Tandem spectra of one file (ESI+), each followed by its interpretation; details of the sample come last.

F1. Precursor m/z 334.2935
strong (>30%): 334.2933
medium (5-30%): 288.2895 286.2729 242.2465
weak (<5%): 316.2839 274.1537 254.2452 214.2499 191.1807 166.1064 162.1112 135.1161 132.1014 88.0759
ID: Ion formula C18H40NO4+; adduct and structure open. Class: Organonitrogen compounds. RT 0.8 min.
Assigned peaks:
88.0759 C4H10NO+
132.1014 C6H14NO2+
242.2465 C15H32NO+ (C3H8O3 lost)
286.2729 C17H36NO2+ (CH4O2 lost)
288.2895 C17H38NO2+ (CH2O2 lost)
316.2839 C18H38NO3+ (H2O lost)
334.2933 C18H40NO4+ (precursor)

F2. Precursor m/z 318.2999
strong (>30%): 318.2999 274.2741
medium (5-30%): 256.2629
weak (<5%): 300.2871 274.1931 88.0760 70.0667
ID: Ion formula C18H40NO3+; adduct and structure open. RT 1.1 min.
Assigned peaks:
256.2629 C16H34NO+ (C2H6O2 lost)
274.2741 C16H36NO2+ (C2H4O lost)
318.2999 C18H40NO3+ (precursor)

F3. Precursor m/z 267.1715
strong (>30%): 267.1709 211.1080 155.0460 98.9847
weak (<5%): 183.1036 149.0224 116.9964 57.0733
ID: Neutral formula C12H27O4P ([M+H]+); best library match Tributyl phosphate, SMILES CCCCOP(=O)(OCCCC)OCCCC. Could also be Triisobutyl phosphate (CC(C)COP(=O)(OCC(C)C)OCC(C)C). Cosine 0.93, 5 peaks. RT 1.1 min.
Assigned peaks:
98.9847 H4O4P+ (C12H24 lost)
155.0460 C4H12O4P+ (C8H16 lost)
211.1080 C8H20O4P+ (C4H8 lost)
267.1709 C12H28O4P+ (precursor)

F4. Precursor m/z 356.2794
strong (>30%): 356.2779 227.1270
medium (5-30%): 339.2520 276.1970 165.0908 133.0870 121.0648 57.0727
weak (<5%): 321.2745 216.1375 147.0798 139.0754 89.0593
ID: Ion formula C20H38NO4+; adduct and structure open. RT 1.3 min.
Assigned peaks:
121.0648 C8H9O+
165.0908 C10H13O2+ (C10H25NO2 lost)
227.1270 C12H19O4+ (C8H19N lost)
276.1970 C17H26NO2+ (C3H12O2 lost)
339.2520 C20H35O4+ (NH3 lost)
356.2779 C20H38NO4+ (precursor)

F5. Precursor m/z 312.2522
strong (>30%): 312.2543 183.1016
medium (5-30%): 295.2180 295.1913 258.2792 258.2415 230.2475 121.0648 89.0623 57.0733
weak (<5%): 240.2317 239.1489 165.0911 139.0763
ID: Ion formula C18H34NO3+; adduct and structure open. Class: Benzene and substituted derivatives. RT 1.3 min.
Assigned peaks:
121.0648 C8H9O+ (C10H25NO2 lost)
165.0911 C10H13O2+ (C8H21NO lost)
183.1016 C10H15O3+ (C8H19N lost)
230.2475 C14H32NO+ (C4H2O2 lost)
240.2317 C15H30NO+ (C3H4O2 lost)
258.2415 C15H32NO2+ (C3H2O lost)
312.2543 C18H34NO3+ (precursor)

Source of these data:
Run type: standard
Material: lipid standards
Dataset: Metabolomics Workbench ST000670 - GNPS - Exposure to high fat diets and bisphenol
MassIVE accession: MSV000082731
